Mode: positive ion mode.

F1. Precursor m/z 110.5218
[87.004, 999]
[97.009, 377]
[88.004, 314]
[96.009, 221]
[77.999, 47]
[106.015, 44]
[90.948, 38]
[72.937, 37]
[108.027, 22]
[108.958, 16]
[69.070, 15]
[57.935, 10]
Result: No annotation. RT = 13.4 min

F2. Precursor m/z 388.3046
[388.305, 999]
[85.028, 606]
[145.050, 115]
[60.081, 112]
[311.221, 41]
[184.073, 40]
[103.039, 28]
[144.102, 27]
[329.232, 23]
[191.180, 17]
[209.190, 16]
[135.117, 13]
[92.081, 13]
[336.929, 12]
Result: Level 3: CAR 14:0;O | C21H41NO5 | [M+H]+. RT = 13.5 min

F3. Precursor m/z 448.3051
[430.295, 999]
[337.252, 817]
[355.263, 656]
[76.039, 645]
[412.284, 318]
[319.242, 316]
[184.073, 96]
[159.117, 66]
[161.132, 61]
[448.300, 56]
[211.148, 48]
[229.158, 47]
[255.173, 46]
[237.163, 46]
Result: Composition C26H42NO5+; not identified further. Likely class: Steroids and steroid derivatives. RT = 13.5 min

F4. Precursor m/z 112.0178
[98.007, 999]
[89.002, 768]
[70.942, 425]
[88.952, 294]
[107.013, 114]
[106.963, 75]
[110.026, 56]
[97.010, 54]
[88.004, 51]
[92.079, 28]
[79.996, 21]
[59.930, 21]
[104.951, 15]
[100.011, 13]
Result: No confident match or formula. RT = 13.4 min

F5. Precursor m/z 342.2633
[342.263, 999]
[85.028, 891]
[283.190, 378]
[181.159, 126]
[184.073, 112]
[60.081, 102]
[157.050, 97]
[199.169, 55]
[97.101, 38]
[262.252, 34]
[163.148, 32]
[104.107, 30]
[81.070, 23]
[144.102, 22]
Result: acylcarnitine; CAR 12:1; C19H35NO4; [M+H]+. RT = 13.4 min

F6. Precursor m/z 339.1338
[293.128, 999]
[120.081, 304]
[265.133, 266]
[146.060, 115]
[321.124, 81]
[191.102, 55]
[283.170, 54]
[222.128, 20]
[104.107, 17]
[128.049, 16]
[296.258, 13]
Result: Peaks explained: 293.128 C18H17N2O2+, 265.133 C17H17N2O+, 146.060 C9H8NO+, 120.081 C8H10N+. C19H19N2O4+; most likely C19H18N2O4 as [M+H]+. No structure assigned. Likely class: Carboxylic acids and derivatives. RT = 13.5 min.
Possible structures for C19H18N2O4 [M+H]+ (probability): O=C(O)C(Cc1ccccc1)N1C(=O)NC(Cc2ccccc2)C1=O, p=48%; none of these, p=52%

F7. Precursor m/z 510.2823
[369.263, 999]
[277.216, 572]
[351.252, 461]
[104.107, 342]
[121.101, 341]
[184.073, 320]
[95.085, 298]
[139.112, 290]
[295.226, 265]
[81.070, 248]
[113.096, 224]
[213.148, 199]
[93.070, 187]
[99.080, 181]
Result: Composition C23H45NO9P+; not identified further. Likely class: Glycerophospholipids. This ion alone may not settle the call. RT = 13.2 min

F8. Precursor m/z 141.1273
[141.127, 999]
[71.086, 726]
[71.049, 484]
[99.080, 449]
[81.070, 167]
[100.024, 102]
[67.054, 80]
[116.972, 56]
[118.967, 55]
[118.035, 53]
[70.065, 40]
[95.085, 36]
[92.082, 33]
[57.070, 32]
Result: Composition C9H17O+; not identified further. RT = 12.9 min

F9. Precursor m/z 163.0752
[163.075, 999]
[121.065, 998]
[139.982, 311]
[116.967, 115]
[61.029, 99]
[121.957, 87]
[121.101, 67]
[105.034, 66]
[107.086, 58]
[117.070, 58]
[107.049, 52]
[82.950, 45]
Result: Composition C10H11O2+; not identified further. RT = 12.2 min

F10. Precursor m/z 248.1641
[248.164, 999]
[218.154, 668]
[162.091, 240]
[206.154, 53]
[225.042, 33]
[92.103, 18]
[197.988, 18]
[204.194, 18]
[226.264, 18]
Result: Composition C15H22NO2+; not identified further. RT = 13.2 min

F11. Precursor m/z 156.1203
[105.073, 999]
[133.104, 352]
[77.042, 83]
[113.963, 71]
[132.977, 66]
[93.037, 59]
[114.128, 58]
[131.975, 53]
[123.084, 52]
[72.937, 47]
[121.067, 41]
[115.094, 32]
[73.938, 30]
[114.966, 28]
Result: No annotation. RT = 12.6 min

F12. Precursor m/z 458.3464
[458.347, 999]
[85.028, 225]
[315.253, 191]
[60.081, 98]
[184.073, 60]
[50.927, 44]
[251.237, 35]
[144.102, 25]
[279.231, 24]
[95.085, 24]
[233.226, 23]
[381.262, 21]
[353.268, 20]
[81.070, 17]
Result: Main product ions: 315.253 C18H35O4+, 279.231 C18H31O2+, 251.237 C17H31O+, 144.102 C7H14NO2+, 85.028 C4H5O2+, 60.081 C3H10N+. Fragments are those of a acylcarnitine. Mass fits CAR 18:1;O2, C25H47NO6, as [M+H]+. RT = 13.5 min

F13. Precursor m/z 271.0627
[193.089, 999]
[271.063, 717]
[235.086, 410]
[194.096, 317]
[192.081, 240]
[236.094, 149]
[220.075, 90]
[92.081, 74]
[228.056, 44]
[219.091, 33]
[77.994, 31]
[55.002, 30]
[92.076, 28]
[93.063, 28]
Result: Main product ions: 235.086 C15H11N2O+, 228.056 C14H11ClN+, 220.075 C15H10NO+, 194.096 C14H12N+, 192.081 C14H10N+. C15H12ClN2O+; most likely C15H11ClN2O as [M+H]+. No structure assigned. RT = 12.4 min.
Possible structures for C15H11ClN2O [M+H]+ (probability): N-chlorobenzo[b][1]benzazepine-11-carboxamide, O=C(NCl)N1c2ccccc2C=Cc2ccccc21, p=46%; N=C(OCl)N1c2ccccc2C=Cc2ccccc21 (in silico), p=3%; none of these, p=51%

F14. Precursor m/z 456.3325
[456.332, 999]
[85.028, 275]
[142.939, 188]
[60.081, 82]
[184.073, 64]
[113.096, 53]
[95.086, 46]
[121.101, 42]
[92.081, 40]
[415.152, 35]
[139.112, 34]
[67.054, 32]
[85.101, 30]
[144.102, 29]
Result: Main product ions: 113.096 C7H13O+, 85.028 C4H5O2+, 60.081 C3H10N+. Level 3: CAR 18:2;O2 | C25H45NO6 | [M+H]+. RT = 13.3 min

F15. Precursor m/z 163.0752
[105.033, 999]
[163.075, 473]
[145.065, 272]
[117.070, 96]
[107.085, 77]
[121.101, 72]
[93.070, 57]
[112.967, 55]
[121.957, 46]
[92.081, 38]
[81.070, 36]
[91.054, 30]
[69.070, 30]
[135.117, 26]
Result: Composition C10H11O2+; not identified further. RT = 13.5 min.
Possible structures for C10H10O2 [M+H]+ (probability): Allyl benzoate, C=CCOC(=O)c1ccccc1, p=38%; Benzoylacetone, CC(=O)CC(=O)c1ccccc1, p=10%; cyclopropyl benzoate, O=C(OC1CC1)c1ccccc1, p=6%; none of these, p=46%

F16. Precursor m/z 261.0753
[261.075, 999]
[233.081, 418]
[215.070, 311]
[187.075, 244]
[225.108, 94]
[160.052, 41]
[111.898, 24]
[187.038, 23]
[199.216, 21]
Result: Composition C14H13O5+; not identified further. RT = 12.2 min

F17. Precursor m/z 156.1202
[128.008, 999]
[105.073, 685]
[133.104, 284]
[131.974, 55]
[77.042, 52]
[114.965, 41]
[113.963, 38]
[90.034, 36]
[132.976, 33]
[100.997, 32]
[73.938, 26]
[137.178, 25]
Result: Unknown. RT = 12.3 min

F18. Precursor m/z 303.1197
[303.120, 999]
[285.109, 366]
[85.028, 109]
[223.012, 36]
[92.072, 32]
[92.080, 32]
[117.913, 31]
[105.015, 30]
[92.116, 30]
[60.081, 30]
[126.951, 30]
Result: Fragments: 285.109 C15H18NaO4+, 85.028 C4H5O2+. Composition C15H20NaO5+; not identified further. RT = 12.4 min

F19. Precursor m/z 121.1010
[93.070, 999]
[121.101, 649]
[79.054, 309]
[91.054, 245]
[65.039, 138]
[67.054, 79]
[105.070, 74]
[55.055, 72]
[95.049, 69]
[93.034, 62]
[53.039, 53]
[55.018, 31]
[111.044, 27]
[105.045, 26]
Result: Composition C9H13+; not identified further. RT = 13.5 min

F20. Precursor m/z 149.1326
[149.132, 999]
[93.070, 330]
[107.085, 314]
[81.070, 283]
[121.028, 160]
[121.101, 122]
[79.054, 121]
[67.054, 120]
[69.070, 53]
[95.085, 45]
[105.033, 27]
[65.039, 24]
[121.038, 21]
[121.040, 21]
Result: Composition C11H17+; not identified further. RT = 13.2 min

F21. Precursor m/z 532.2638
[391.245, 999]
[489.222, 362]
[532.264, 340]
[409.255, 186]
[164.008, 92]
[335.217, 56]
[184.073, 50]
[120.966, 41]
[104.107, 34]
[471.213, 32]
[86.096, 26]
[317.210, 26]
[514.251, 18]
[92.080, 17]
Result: Composition C23H44NNaO9P+; not identified further. RT = 13.3 min

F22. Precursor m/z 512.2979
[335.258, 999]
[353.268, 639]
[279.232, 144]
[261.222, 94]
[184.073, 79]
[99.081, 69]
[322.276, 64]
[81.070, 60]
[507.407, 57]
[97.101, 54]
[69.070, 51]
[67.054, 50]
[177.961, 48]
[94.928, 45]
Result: Main product ions: 353.268 C21H37O4+, 335.258 C21H35O3+, 279.232 C18H31O2+. Composition C23H47NO9P+; not identified further. Likely class: Glycerophospholipids. RT = 12.9 min

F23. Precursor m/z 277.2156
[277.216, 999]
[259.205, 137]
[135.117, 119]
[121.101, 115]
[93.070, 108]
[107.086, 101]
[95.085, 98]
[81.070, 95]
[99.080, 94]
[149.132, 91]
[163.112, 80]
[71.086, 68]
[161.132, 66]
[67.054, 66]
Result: Fragment formulas: 259.205 C18H27O+, 135.117 C10H15+. Composition C18H29O2+; not identified further. Likely class: Fatty Acyls. RT = 13.6 min

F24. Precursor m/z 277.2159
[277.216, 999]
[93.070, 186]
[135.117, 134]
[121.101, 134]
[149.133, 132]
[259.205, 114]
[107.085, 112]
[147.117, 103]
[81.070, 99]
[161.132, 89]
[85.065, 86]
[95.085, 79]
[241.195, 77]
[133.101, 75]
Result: Composition C18H29O2+; not identified further. RT = 12.9 min

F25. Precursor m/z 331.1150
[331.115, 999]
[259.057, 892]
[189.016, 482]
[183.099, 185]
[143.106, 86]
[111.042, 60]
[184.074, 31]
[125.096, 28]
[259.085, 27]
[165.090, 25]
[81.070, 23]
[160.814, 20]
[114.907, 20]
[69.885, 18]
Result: Fragments: 259.057 C12H12NaO5+, 189.016 C8H6NaO4+, 183.099 C8H16NaO3+, 143.106 C8H15O2+, 111.042 C4H8NaO2+. C16H20NaO6+; most likely C16H20O6 as [M+Na]+. No structure assigned. RT = 12.9 min

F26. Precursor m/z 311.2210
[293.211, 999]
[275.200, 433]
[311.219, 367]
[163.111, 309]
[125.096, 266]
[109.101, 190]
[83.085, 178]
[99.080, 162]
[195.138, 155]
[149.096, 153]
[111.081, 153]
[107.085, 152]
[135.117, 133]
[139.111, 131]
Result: Composition C18H31O4+; not identified further. RT = 13.3 min

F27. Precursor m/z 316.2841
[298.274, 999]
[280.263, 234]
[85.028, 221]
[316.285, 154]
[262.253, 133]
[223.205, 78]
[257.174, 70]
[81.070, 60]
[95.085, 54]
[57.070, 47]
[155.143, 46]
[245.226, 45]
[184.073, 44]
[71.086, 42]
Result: Peaks explained: 298.274 C18H36NO2+, 280.263 C18H34NO+, 85.028 C4H5O2+. C18H38NO3+; most likely C18H37NO3 as [M+H]+. No structure assigned. RT = 13.1 min

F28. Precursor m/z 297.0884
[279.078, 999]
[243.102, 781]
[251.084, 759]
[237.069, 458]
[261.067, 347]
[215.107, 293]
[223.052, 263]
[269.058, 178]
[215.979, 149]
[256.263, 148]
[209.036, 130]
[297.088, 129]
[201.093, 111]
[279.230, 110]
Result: Main product ions: 279.078 C15H16ClO3+, 251.084 C14H16ClO2+, 243.102 C15H15O3+, 237.069 C13H14ClO2+. Composition C15H18ClO4+; not identified further. RT = 13.2 min

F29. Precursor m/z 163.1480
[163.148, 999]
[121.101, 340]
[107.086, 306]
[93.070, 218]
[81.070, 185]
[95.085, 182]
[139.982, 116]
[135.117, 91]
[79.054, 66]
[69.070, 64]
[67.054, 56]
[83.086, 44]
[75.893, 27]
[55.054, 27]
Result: Composition C12H19+; not identified further. RT = 13.1 min

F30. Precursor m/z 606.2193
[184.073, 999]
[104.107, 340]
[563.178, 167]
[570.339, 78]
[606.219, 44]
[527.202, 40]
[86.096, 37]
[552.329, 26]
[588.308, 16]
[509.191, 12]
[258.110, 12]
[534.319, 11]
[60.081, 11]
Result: Not annotated. RT = 12.5 min

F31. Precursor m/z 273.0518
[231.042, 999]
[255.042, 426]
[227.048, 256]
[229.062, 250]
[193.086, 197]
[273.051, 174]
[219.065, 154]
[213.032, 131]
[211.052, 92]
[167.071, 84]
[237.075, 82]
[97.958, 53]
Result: Peaks explained: 255.042 C12H12ClO4+, 231.042 C10H12ClO4+, 229.062 C11H14ClO3+, 227.048 C11H12ClO3+. Composition C12H14ClO5+; not identified further. RT = 12.6 min

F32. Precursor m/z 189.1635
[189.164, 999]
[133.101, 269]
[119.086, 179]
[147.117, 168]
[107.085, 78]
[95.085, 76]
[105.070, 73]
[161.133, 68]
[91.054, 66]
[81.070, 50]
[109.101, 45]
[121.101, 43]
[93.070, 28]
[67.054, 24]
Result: Fragment formulas: 147.117 C11H15+, 133.101 C10H13+, 119.086 C9H11+, 107.085 C8H11+. Composition C14H21+; not identified further. RT = 13.4 min

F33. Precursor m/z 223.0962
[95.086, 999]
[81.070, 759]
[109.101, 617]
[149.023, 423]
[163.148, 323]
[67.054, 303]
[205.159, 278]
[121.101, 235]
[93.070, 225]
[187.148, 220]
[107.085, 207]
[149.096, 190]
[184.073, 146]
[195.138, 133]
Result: C12H15O4+; most likely C12H14O4 as [M+H]+. No structure assigned. RT = 13.5 min.
Possible structures for C12H14O4 [M+H]+ (probability): Diethyl phthalate, CCOC(=O)c1ccccc1C(=O)OCC, p=30%; Monobutyl phthalate, CCCCOC(=O)c1ccccc1C(=O)O, p=18%; none of these, p=52%

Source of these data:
Species: Homo sapiens
Material: serum (reference material SRM 971)
Method: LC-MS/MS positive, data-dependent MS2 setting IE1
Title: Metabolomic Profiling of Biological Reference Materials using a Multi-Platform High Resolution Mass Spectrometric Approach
